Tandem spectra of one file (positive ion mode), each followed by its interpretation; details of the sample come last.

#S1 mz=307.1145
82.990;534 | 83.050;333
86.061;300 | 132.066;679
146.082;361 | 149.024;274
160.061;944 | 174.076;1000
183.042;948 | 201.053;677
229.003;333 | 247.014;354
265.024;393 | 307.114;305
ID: Likely formula C11H18N2O8 ([M+H]+, ion C11H19N2O8+). RT 93 s.
Peak formulas, by exact mass: 83.050 = C5H7O+; 86.061 = C4H8NO+; 132.066 = C5H10NO3+; 146.082 = C6H12NO3+; 149.024 = C8H5O3+; 160.061 = C6H10NO4+; 174.076 = C7H12NO4+; 201.053 = C7H9N2O5+; 307.114 = precursor
Chance of each structure for C11H18N2O8 [M+H]+: 35% CC(C(=O)O)N(CCN(CC(=O)O)CC(=O)O)CC(=O)O; 9% CC(CN(CC(=O)O)CC(=O)O)N(CC(=O)O)CC(=O)O; 5% O=C(O)CN(CCCN(CC(=O)O)CC(=O)O)CC(=O)O; 51% something else

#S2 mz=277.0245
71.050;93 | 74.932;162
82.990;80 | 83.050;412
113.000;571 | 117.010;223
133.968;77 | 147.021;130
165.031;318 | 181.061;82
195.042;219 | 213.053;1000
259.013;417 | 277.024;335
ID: Best formula C6H14O8P2 as [M+H]+; not identified further. RT 95 s.
Peak formulas, by exact mass: 71.050 = C4H7O+; 82.990 = H4O3P+; 83.050 = C5H7O+; 113.000 = CH6O4P+; 147.021 = C5H8O3P+; 165.031 = C5H10O4P+; 195.042 = C6H12O5P+; 259.013 = C6H13O7P2+; 277.024 = precursor

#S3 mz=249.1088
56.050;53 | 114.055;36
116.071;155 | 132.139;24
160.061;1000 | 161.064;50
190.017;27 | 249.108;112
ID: Likely formula C9H16N2O6 ([M+H]+, ion C9H17N2O6+). RT 96 s.
Peak formulas, by exact mass: 56.050 = C3H6N+; 116.071 = C5H10NO2+; 160.061 = C6H10NO4+; 249.108 = precursor
Chance of each structure for C9H16N2O6 [M+H]+: 12% 2-[2-[bis(carboxymethyl)amino]ethyl-methylamino]acetic acid, CN(CCN(CC(=O)O)CC(=O)O)CC(=O)O; 4% CC(NCCNC(CC(=O)O)C(=O)O)C(=O)O (in silico); 84% something else

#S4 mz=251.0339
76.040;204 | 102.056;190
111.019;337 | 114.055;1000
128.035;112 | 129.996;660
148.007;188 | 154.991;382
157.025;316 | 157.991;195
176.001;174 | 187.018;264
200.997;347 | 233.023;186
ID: Likely formula C7H10N2O6S ([M+H]+, ion C7H11N2O6S+). RT 97 s.
Peak formulas, by exact mass: 76.040 = C2H6NO2+; 102.056 = C4H8NO2+; 111.019 = C4H3N2O2+; 114.055 = C5H8NO2+; 128.035 = C5H6NO3+; 129.996 = C4H4NO2S+; 148.007 = C4H6NO3S+; 154.991 = C5H3N2O2S+; 157.025 = C5H5N2O4+; 157.991 = C5H4NO3S+; 176.001 = C5H6NO4S+; 187.018 = C6H7N2O3S+; 200.997 = C6H5N2O4S+; 233.023 = C7H9N2O5S+

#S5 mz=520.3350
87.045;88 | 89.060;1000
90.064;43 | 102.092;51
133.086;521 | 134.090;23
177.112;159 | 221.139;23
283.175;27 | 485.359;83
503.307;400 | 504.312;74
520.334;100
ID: The ion is C22H50NO12+. RT 98 s.
Peak formulas, by exact mass: 87.045 = C4H7O2+; 89.060 = C4H9O2+; 133.086 = C6H13O3+; 177.112 = C8H17O4+; 503.307 = C22H47O12+; 520.334 = precursor

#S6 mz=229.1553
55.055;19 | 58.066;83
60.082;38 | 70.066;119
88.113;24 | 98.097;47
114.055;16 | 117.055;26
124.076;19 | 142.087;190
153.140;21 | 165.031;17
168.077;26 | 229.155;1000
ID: The ion is C11H21N2O3+. RT 100 s.
Peak formulas, by exact mass: 55.055 = C4H7+; 58.066 = C3H8N+; 60.082 = C3H10N+; 70.066 = C4H8N+; 88.113 = C5H14N+; 98.097 = C6H12N+; 114.055 = C5H8NO2+; 117.055 = C5H9O3+; 124.076 = C7H10NO+; 142.087 = C7H12NO2+; 153.140 = C9H17N2+; 229.155 = precursor
Chance of each structure for C11H20N2O3 [M]+: 17% Tmap, CC(C(=O)N1CCCC1C(=O)[O-])[N+](C)(C)C; 83% something else

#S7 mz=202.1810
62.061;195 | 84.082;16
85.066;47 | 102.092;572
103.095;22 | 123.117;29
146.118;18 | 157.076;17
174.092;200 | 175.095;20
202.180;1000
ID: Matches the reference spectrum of 4-Hydroxy-1-(2-hydroxyethyl)-2,2,6,6-tetramethylpiperidine. Formula C11H23NO2, ion [M+H]+, structure CC1(C)CC(O)CC(C)(C)N1CCO. RT 101 s.
Peak formulas, by exact mass: 62.061 = C2H8NO+; 84.082 = C5H10N+ tetrahydropyridinium (piperidine type); 85.066 = C5H9O+; 102.092 = C5H12NO+; 123.117 = C9H15+; 146.118 = C7H16NO2+; 202.180 = precursor

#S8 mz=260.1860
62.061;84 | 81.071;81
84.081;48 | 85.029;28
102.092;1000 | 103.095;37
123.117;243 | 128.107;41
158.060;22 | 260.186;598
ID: The ion is C13H26NO4+. RT 102 s.
Peak formulas, by exact mass: 62.061 = C2H8NO+; 81.071 = C6H9+; 84.081 = C5H10N+; 102.092 = C5H12NO+; 123.117 = C9H15+; 128.107 = C7H14NO+; 260.186 = precursor

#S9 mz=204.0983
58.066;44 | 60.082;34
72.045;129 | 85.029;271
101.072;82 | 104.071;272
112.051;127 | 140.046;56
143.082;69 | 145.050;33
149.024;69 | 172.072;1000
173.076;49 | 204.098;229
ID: The ion is C7H14N3O4+. Likely class: Carboxylic acids and derivatives. RT 102 s.
Peak formulas, by exact mass: 58.066 = C3H8N+; 72.045 = C3H6NO+; 85.029 = C4H5O2+; 101.072 = C4H9N2O+; 104.071 = C4H10NO2+; 112.051 = C4H6N3O+; 140.046 = C5H6N3O2+; 143.082 = C6H11N2O2+; 172.072 = C6H10N3O3+; 204.098 = precursor

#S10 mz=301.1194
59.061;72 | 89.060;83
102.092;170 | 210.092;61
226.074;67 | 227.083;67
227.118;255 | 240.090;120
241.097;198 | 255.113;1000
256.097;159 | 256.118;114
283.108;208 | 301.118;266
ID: The ion is C16H17N2O4+. RT 104 s.
Peak formulas, by exact mass: 59.061 = C2H7N2+; 210.092 = C14H12NO+; 227.083 = C13H11N2O2+; 227.118 = C14H15N2O+; 241.097 = C14H13N2O2+; 255.113 = C15H15N2O2+; 256.097 = C15H14NO3+; 283.108 = C16H15N2O3+; 301.118 = precursor

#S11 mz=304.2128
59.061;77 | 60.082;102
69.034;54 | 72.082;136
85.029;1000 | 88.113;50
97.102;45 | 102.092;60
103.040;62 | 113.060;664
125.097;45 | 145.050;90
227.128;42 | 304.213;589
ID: acylcarnitine; CAR 8:0;O; C15H29NO5; [M+H]+. RT 104 s.
Peak formulas, by exact mass: 60.082 = C3H10N+; 69.034 = C4H5O+; 72.082 = C4H10N+; 85.029 = C4H5O2+; 88.113 = C5H14N+; 97.102 = C7H13+; 102.092 = C5H12NO+; 103.040 = C4H7O3+; 113.060 = C6H9O2+; 125.097 = C8H13O+; 145.050 = C6H9O4+; 227.128 = C12H19O4+; 304.213 = precursor

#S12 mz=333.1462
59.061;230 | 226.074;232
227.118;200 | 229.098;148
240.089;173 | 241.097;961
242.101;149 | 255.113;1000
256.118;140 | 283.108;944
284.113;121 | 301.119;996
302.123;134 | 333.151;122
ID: Likely formula C17H20N2O5 ([M+H]+, ion C17H21N2O5+). RT 106 s.
Peak formulas, by exact mass: 59.061 = C2H7N2+; 226.074 = C10H12NO5+; 227.118 = C14H15N2O+; 229.098 = C13H13N2O2+; 240.089 = C11H14NO5+; 241.097 = C14H13N2O2+; 255.113 = C15H15N2O2+; 283.108 = C16H15N2O3+; 301.119 = C16H17N2O4+

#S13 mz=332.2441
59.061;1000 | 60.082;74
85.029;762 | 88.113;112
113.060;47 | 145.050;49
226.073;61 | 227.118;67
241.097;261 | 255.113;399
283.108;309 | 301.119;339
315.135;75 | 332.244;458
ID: Fragments are those of a acylcarnitine. Mass fits CAR 10:0;O, C17H33NO5, as [M+H]+. RT 110 s.
Peak formulas, by exact mass: 60.082 = C3H10N+; 85.029 = C4H5O2+; 88.113 = C5H14N+; 113.060 = C6H9O2+; 145.050 = C6H9O4+; 332.244 = precursor

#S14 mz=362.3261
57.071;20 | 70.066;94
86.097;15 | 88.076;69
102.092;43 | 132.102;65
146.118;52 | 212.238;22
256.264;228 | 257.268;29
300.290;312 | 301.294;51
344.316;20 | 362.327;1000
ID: The ion is C20H44NO4+. RT 132 s.
Peak formulas, by exact mass: 57.071 = C4H9+; 70.066 = C4H8N+; 86.097 = C5H12N+; 88.076 = C4H10NO+; 102.092 = C5H12NO+; 132.102 = C6H14NO2+; 146.118 = C7H16NO2+; 212.238 = C14H30N+; 256.264 = C16H34NO+; 300.290 = C18H38NO2+; 344.316 = C20H42NO3+; 362.327 = precursor

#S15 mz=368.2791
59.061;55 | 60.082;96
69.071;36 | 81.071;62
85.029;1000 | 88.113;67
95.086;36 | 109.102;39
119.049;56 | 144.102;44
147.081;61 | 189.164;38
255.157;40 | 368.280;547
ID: The ion is C21H38NO4+. RT 134 s.
Peak formulas, by exact mass: 60.082 = C3H10N+; 81.071 = C6H9+; 85.029 = C4H5O2+; 88.113 = C5H14N+; 119.049 = C8H7O+; 144.102 = C7H14NO2+; 147.081 = C10H11O+; 368.280 = precursor

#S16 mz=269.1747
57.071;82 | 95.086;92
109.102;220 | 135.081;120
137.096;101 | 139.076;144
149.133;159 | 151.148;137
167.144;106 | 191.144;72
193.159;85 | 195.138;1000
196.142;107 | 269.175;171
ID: Likely formula C15H24O4 ([M+H]+, ion C15H25O4+). RT 135 s.
Peak formulas, by exact mass: 57.071 = C4H9+; 95.086 = C7H11+; 109.102 = C8H13+; 135.081 = C9H11O+; 137.096 = C9H13O+; 139.076 = C8H11O2+; 149.133 = C11H17+; 151.148 = C11H19+; 167.144 = C11H19O+; 191.144 = C13H19O+; 193.159 = C13H21O+; 195.138 = C12H19O2+; 269.175 = precursor

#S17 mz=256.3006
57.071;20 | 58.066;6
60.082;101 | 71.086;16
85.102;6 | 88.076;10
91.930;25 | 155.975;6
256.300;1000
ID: Trimethyltetradecylammonium, CCCCCCCCCCCCCC[N+](C)(C)C or a close isomer (C17H38N, [M]+). RT 170 s.
Peak formulas, by exact mass: 57.071 = C4H9+; 58.066 = C3H8N+; 60.082 = C3H10N+; 71.086 = C5H11+; 85.102 = C6H13+; 256.300 = precursor
Chance of each structure for C17H38N [M]+: 92% Trimethyltetradecylammonium, CCCCCCCCCCCCCC[N+](C)(C)C; 8% something else

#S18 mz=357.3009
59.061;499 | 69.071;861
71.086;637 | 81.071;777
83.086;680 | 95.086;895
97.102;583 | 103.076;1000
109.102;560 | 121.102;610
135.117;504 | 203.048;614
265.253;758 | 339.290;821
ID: [M+H]+ of MG 18:1, C21H40O4. RT 177 s.
Peak formulas, by exact mass: 69.071 = C5H9+; 71.086 = C5H11+; 81.071 = C6H9+; 83.086 = C6H11+; 95.086 = C7H11+; 97.102 = C7H13+; 103.076 = C5H11O2+; 109.102 = C8H13+; 121.102 = C9H13+; 135.117 = C10H15+; 265.253 = C18H33O+; 339.290 = C21H39O3+

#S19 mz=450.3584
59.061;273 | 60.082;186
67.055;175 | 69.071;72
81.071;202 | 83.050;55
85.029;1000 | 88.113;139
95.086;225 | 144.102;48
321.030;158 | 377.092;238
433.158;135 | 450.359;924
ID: The ion is C27H48NO4+. RT 213 s.
Peak formulas, by exact mass: 60.082 = C3H10N+; 67.055 = C5H7+; 69.071 = C5H9+; 81.071 = C6H9+; 83.050 = C5H7O+; 85.029 = C4H5O2+; 88.113 = C5H14N+; 95.086 = C7H11+; 144.102 = C7H14NO2+; 450.359 = precursor

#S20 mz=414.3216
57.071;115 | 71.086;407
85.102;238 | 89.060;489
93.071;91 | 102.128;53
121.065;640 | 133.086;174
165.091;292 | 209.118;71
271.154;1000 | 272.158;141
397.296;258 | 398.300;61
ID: The ion is C23H44NO5+. RT 214 s.
Peak formulas, by exact mass: 57.071 = C4H9+; 71.086 = C5H11+; 85.102 = C6H13+; 93.071 = C7H9+; 121.065 = C8H9O+; 165.091 = C10H13O2+; 209.118 = C12H17O3+; 271.154 = C14H23O5+; 397.296 = C23H41O5+

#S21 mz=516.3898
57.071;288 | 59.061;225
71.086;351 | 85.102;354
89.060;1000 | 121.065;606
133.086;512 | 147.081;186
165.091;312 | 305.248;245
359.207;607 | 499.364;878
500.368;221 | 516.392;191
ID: Likely formula C28H50O7 ([M+NH4]+, ion C28H54NO7+). RT 222 s.
Peak formulas, by exact mass: 57.071 = C4H9+; 71.086 = C5H11+; 85.102 = C6H13+; 121.065 = C8H9O+; 147.081 = C10H11O+; 165.091 = C10H13O2+; 359.207 = C18H31O7+; 499.364 = C28H51O7+; 516.392 = precursor
Chance of each structure for C28H50O7 [M+NH4]+: 20% CCCCCCCCCCc1ccc(OCCOCCOCCOCCOCCOCCO)cc1; 80% something else

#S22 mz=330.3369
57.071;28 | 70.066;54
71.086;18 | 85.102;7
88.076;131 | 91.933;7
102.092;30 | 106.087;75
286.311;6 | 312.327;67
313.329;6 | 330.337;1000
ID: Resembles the [M+H]+ spectrum of Lauryldiethanolamine (CCCCCCCCCCCCN(CCO)CCO, m/z 274.2741); the precursor differs by +C4H8. Ion C20H44NO2+, neutral C20H43NO2. Probably C4H8 more (longer chain); the site is not known. The formula is firmer than the structure. RT 224 s.
Peak formulas, by exact mass: 57.071 = C4H9+; 70.066 = C4H8N+; 71.086 = C5H11+; 85.102 = C6H13+; 88.076 = C4H10NO+; 102.092 = C5H12NO+; 106.087 = C4H12NO2+; 286.311 = C18H40NO+; 312.327 = C20H42NO+; 330.337 = precursor

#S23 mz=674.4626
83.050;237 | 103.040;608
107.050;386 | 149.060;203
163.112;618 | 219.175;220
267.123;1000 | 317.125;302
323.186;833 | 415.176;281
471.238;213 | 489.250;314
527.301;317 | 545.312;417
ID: Likely formula C39H60O8 ([M+NH4]+, ion C39H64NO8+). RT 255 s.
Peak formulas, by exact mass: 83.050 = C5H7O+; 103.040 = C4H7O3+; 107.050 = C7H7O+; 149.060 = C9H9O2+; 163.112 = C11H15O+; 219.175 = C15H23O+; 267.123 = C14H19O5+; 317.125 = C14H21O8+; 323.186 = C18H27O5+; 489.250 = C27H37O8+; 545.312 = C31H45O8+
Chance of each structure for C39H60O8 [M+NH4]+: 48% CC(C)(C)c1cc(CCC(=O)OCC(CO)(CO)COC(=O)CCc2cc(C(C)(C)C)c(O)c(C(C)(C)C)c2)cc(C(C)(C)C)c1O; 52% something else

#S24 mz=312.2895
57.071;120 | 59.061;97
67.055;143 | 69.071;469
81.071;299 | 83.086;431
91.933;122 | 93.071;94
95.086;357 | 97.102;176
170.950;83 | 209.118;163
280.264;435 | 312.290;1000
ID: The ion is C19H38NO2+. RT 257 s.
Peak formulas, by exact mass: 57.071 = C4H9+; 67.055 = C5H7+; 69.071 = C5H9+; 81.071 = C6H9+; 83.086 = C6H11+; 93.071 = C7H9+; 95.086 = C7H11+; 97.102 = C7H13+; 280.264 = C18H34NO+; 312.290 = precursor

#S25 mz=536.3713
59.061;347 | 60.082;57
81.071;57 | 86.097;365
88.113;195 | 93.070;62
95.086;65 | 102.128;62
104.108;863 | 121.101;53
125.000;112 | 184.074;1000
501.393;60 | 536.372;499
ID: Fragments are those of a lysophosphatidylcholine. Mass fits LPC 19:1, C27H54NO7P, as [M+H]+. The chain is known only by its carbons and double bonds. RT 268 s.
Peak formulas, by exact mass: 60.082 = C3H10N+; 81.071 = C6H9+; 86.097 = C5H12N+; 88.113 = C5H14N+; 93.070 = C7H9+; 95.086 = C7H11+; 102.128 = C6H16N+; 104.108 = C5H14NO+; 121.101 = C9H13+; 125.000 = C2H6O4P+; 184.074 = C5H15NO4P+; 536.372 = precursor

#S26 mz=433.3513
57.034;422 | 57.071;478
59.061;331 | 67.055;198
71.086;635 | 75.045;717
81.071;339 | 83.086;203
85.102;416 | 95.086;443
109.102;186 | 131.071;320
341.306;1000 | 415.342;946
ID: Likely formula C24H48O6 ([M+H]+, ion C24H49O6+). RT 368 s.
Peak formulas, by exact mass: 57.034 = C3H5O+; 57.071 = C4H9+; 67.055 = C5H7+; 71.086 = C5H11+; 75.045 = C3H7O2+; 81.071 = C6H9+; 83.086 = C6H11+; 85.102 = C6H13+; 95.086 = C7H11+; 109.102 = C8H13+; 131.071 = C6H11O3+; 341.306 = C21H41O3+; 415.342 = C24H47O5+
Chance of each structure for C24H48O6 [M+H]+: 44% 3-(2,3-Dihydroxypropoxy)-2-hydroxypropyl stearate, CCCCCCCCCCCCCCCCCC(=O)OCC(O)COCC(O)CO; 5% CCCCCCCCCCCCCCCCCC(=O)OC(CO)COCC(O)CO; 4% [2-(2,3-dihydroxypropoxy)-3-hydroxypropyl] octadecanoate, CCCCCCCCCCCCCCCCCC(=O)OCC(CO)OCC(O)CO; 47% something else

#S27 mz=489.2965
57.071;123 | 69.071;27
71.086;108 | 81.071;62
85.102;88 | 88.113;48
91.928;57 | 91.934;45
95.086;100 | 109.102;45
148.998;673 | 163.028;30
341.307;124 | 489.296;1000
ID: Likely formula C23H47O7P ([M+Na]+, ion C23H47NaO7P+). Likely class: Glycerophospholipids. RT 396 s.
Peak formulas, by exact mass: 57.071 = C4H9+; 69.071 = C5H9+; 71.086 = C5H11+; 81.071 = C6H9+; 85.102 = C6H13+; 95.086 = C7H11+; 109.102 = C8H13+; 148.998 = C2H7NaO4P+; 341.307 = C21H41O3+; 489.296 = precursor
Chance of each structure for C23H47O7P [M+Na]+: 13% CCCCCCCCCCCCCCCCCC(=O)OCC(O)COP(=O)(OC)OC (in silico); 7% CCCCCCCCCCCCCCCCCC(=O)OCC(O)COP(=O)(O)OCC (in silico); 80% something else

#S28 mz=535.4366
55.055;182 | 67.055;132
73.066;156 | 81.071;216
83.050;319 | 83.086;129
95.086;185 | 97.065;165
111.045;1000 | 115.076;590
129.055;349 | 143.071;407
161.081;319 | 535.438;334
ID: Formula only (level 4): ion C33H59O5+; adduct uncertain. RT 405 s.
Peak formulas, by exact mass: 55.055 = C4H7+; 67.055 = C5H7+; 73.066 = C4H9O+; 81.071 = C6H9+; 83.050 = C5H7O+; 83.086 = C6H11+; 95.086 = C7H11+; 97.065 = C6H9O+; 111.045 = C6H7O2+; 115.076 = C6H11O2+; 129.055 = C6H9O3+; 143.071 = C7H11O3+; 161.081 = C7H13O4+; 535.438 = precursor

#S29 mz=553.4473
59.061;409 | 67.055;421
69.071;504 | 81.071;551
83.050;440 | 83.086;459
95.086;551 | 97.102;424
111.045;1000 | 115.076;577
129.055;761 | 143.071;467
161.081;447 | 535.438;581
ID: C33H61O6+ fits the precursor and fragments; [M+H]+ of C33H60O6. Structure not assigned. RT 406 s.
Peak formulas, by exact mass: 67.055 = C5H7+; 69.071 = C5H9+; 81.071 = C6H9+; 83.050 = C5H7O+; 83.086 = C6H11+; 95.086 = C7H11+; 97.102 = C7H13+; 111.045 = C6H7O2+; 115.076 = C6H11O2+; 129.055 = C6H9O3+; 143.071 = C7H11O3+; 161.081 = C7H13O4+; 535.438 = C33H59O5+

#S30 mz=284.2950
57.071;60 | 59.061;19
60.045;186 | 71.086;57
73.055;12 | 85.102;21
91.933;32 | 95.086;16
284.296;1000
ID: Likely formula C18H37NO ([M+H]+, ion C18H38NO+). RT 407 s.
Peak formulas, by exact mass: 57.071 = C4H9+; 60.045 = C2H6NO+; 71.086 = C5H11+; 85.102 = C6H13+; 95.086 = C7H11+; 284.296 = precursor
Chance of each structure for C18H37NO [M+H]+: 40% N-hexadecylacetamide, CCCCCCCCCCCCCCCCNC(C)=O; 60% something else

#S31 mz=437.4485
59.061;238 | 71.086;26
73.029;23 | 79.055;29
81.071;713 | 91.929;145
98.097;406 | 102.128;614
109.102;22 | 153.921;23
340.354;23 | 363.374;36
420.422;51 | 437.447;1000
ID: Likely formula C28H56N2O ([M+H]+, ion C28H57N2O+). RT 507 s.
Peak formulas, by exact mass: 59.061 = C2H7N2+; 79.055 = C6H7+; 81.071 = C6H9+; 98.097 = C6H12N+; 102.128 = C6H16N+; 363.374 = C24H47N2+; 420.422 = C28H54NO+; 437.447 = precursor

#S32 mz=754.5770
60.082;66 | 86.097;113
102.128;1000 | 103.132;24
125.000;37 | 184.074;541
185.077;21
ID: Level 4: C43H81NO7P+. RT 643 s.
Peak formulas, by exact mass: 60.082 = C3H10N+; 86.097 = C5H12N+; 102.128 = C6H16N+; 184.074 = C5H15NO4P+

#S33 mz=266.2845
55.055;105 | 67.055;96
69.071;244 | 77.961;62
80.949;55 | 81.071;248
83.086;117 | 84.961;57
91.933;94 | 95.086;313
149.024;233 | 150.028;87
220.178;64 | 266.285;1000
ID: The ion is C18H36N+. RT 699 s.
Peak formulas, by exact mass: 55.055 = C4H7+; 67.055 = C5H7+; 69.071 = C5H9+; 81.071 = C6H9+; 83.086 = C6H11+; 95.086 = C7H11+; 266.285 = precursor

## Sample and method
Source: Homo sapiens
Instrument: Q-Exactive
Preparation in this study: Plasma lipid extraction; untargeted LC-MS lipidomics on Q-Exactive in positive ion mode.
Method: positive mode LC-MS, Q-Exactive
Clinical group: normal control
Material: plasma
Data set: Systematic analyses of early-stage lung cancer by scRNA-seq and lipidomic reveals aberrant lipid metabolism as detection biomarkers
